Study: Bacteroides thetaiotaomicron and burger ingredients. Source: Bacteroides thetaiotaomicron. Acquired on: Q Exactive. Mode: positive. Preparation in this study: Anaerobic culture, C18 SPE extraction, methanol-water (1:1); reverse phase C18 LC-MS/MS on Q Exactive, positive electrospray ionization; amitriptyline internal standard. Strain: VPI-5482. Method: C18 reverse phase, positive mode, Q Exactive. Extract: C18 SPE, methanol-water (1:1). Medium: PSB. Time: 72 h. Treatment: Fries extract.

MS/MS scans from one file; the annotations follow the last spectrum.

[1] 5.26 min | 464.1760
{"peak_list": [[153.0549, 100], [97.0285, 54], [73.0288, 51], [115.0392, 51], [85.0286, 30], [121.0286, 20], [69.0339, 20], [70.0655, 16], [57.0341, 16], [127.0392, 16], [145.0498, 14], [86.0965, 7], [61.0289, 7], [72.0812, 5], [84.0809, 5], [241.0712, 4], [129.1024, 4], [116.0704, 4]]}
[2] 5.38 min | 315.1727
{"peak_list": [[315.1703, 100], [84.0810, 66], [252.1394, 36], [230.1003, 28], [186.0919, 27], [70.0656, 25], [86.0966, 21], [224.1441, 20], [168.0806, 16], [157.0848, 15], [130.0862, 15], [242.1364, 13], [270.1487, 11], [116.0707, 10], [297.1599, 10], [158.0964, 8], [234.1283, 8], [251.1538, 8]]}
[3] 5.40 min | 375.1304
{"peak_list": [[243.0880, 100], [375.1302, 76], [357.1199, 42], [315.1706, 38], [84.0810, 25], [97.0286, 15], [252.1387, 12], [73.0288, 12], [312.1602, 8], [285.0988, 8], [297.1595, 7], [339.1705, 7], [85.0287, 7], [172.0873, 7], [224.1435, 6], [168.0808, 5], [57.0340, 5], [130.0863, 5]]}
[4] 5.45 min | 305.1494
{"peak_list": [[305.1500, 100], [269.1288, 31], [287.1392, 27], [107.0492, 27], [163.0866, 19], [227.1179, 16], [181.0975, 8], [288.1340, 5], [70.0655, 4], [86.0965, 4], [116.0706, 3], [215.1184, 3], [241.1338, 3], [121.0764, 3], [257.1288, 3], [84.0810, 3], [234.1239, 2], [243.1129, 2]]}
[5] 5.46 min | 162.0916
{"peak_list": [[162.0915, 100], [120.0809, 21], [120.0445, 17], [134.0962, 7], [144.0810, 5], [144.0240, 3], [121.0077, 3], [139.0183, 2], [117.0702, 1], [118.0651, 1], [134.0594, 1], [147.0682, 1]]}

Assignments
1 (464.1760): Ion formula C19H30NO12+; adduct and structure open. Likely class: Organooxygen compounds.
Fragment ions: 57.0341 C3H5O+; 61.0289 C2H5O2+; 69.0339 C4H5O+; 73.0288 C3H5O2+; 85.0286 C4H5O2+; 97.0285 C5H5O2+; 115.0392 C5H7O3+; 121.0286 C7H5O2+; 127.0392 C6H7O3+; 145.0498 C6H9O4+; 153.0549 C8H9O3+; 241.0712 C11H13O6+
2 (315.1727): Ion formula C18H23N2O3+; adduct and structure open.
Fragment ions: 70.0656 C4H8N+; 84.0810 C5H10N+; 86.0966 C5H12N+; 116.0707 C5H10NO2+ (loss of C13H13NO); 130.0862 C6H12NO2+ (loss of C12H11NO); 158.0964 C11H12N+ (loss of C7H11NO3); 168.0806 C12H10N+ (loss of C6H13NO3); 186.0919 C12H12NO+ (loss of C6H11NO2); 224.1441 C16H18N+ (loss of C2H5NO3); 234.1283 C17H16N+ (loss of CH7NO3); 251.1538 C17H19N2+ (loss of CH2O2 + H2O); 252.1394 C17H18NO+ (loss of CH5NO2); 270.1487 C17H20NO2+ (loss of CH3NO); 297.1599 C18H21N2O2+ (loss of H2O); 315.1703 C18H23N2O3+ precursor
3 (375.1304): Ion C17H19N4O6+, likely [M+H]+ of C17H18N4O6; structure open. Likely class: Pteridines and derivatives.
Ranked candidates for C17H18N4O6 [M+H]+: Vitamin B2 aldehyde, Cc1cc2nc3c(=O)[nH]c(=O)nc-3n(CC(O)C(O)C(O)C=O)c2cc1C: 0.26; Cc1cc2nc3c(=O)[nH]c(=O)nc-3n(CC3OC(O)C(O)C3O)c2cc1C: 0.08; other: 0.66
Fragment ions: 57.0340 C3H5O+; 73.0288 C3H5O2+; 84.0810 C5H10N+; 85.0287 C4H5O2+; 97.0286 C5H5O2+; 130.0863 C6H12NO2+; 168.0808 C12H10N+; 172.0873 C10H10N3+; 224.1435 C16H18N+ (loss of CHN3O6); 243.0880 C12H11N4O2+ (loss of C5H8O4); 285.0988 C14H13N4O3+ (loss of C3H6O3); 357.1199 C17H17N4O5+ (loss of H2O); 375.1302 C17H19N4O6+ precursor
4 (305.1494): Best ion formula, uncertain: C16H21N2O4+.
Fragment ions: 70.0655 C4H8N+; 84.0810 C5H10N+; 86.0965 C5H12N+; 107.0492 C7H7O+ (loss of C9H14N2O3); 116.0706 C5H10NO2+ (loss of C11H11NO2); 121.0764 C7H9N2+ (loss of C9H12O4); 163.0866 C9H11N2O+ (loss of C7H10O3); 181.0975 C9H13N2O2+ (loss of C7H8O2); 215.1184 C13H15N2O+ (loss of C3H6O3); 227.1179 C14H15N2O+ (loss of C2H6O3); 241.1338 C15H17N2O+ (loss of CH2O2 + H2O); 243.1129 C14H15N2O2+ (loss of C2H6O2); 257.1288 C15H17N2O2+ (loss of CH4O2); 269.1288 C16H17N2O2+ (loss of 2 H2O); 287.1392 C16H19N2O3+ (loss of H2O); 305.1500 C16H21N2O4+ precursor
5 (162.0916): Ion formula C10H12NO+; adduct and structure open.
Fragment ions: 117.0702 C9H9+ (loss of CH3NO); 118.0651 C8H8N+ (loss of C2H4O); 120.0445 C7H6NO+ (loss of C3H6); 120.0809 C8H10N+ (loss of C2H2O); 134.0594 C8H8NO+ (loss of C2H4); 134.0962 C9H12N+ (loss of CO); 144.0810 C10H10N+ (loss of H2O); 162.0915 C10H12NO+ precursor
